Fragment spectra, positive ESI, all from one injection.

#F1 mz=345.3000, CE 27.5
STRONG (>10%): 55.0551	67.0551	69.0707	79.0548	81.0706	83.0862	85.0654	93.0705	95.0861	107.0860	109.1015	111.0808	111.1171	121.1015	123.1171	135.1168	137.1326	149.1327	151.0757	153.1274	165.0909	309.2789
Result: Composition C20H41O4+; not identified further.

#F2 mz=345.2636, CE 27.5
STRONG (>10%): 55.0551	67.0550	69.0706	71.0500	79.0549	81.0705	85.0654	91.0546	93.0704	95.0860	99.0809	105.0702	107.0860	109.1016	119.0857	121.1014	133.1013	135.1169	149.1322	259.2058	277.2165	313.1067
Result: Likely formula C19H36O5 ([M+H]+, ion C19H37O5+).

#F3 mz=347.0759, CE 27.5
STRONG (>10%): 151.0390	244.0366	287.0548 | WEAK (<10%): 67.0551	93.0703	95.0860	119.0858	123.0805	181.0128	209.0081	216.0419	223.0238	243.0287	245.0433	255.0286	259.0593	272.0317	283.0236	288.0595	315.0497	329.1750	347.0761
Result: Level 3: related to the [M+H-H2O]+ ion of methyl 3,7,8-trihydroxy-3-methyl-10-oxo-1,4-dihydropyrano[4,3-b]chromene-9-carboxylate, COC(=O)c1c(O)c(O)cc2oc3c(c(=O)c12)COC(C)(O)C3, with +C2H2O (+42.0106 Da). That gives C17H15O8+. The scaffold is a hypothesis.

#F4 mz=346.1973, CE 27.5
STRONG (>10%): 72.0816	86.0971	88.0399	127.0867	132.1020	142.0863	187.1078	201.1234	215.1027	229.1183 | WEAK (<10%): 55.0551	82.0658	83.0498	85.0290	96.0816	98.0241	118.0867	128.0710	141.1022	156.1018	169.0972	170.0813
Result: Likely formula C15H27N3O6 ([M+H]+, ion C15H28N3O6+).
Chance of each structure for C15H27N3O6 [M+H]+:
- Val-Asp-Ile, CCC(C)C(NC(=O)C(CC(=O)O)NC(=O)C(N)C(C)C)C(=O)O: 0.09
- Val-Asp-Leu, CC(C)CC(NC(=O)C(CC(=O)O)NC(=O)C(N)C(C)C)C(=O)O: 0.07
- not listed: 0.84

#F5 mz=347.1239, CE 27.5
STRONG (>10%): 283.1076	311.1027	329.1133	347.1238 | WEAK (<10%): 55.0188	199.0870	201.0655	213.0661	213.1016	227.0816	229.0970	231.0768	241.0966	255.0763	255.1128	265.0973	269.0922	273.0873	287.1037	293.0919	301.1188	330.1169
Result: Likely formula C17H18N2O6 ([M+H]+, ion C17H19N2O6+).
Chance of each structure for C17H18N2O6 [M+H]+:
- O=Cc1cc(CCC(=O)O)c(Cc2[nH]c(C=O)cc2CCC(=O)O)[nH]1: 0.20
- not listed: 0.80

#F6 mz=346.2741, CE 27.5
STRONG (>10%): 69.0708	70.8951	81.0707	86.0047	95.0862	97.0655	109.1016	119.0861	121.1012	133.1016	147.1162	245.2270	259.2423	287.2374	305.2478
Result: Composition C22H36NO2+; not identified further.

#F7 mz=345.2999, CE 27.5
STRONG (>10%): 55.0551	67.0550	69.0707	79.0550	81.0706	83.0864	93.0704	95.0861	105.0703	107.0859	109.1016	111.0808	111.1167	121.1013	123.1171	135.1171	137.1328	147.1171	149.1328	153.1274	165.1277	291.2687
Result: Composition C20H41O4+; not identified further.

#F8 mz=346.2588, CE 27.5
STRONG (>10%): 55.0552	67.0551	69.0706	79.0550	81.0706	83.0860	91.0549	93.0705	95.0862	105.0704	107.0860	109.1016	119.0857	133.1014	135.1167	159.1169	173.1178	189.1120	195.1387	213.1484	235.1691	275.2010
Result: Likely formula C18H32O5 ([M+NH4]+, ion C18H36NO5+).

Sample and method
Source given for the study: Solidago canadensis
Mass spectrometer: Q Exactive
Study: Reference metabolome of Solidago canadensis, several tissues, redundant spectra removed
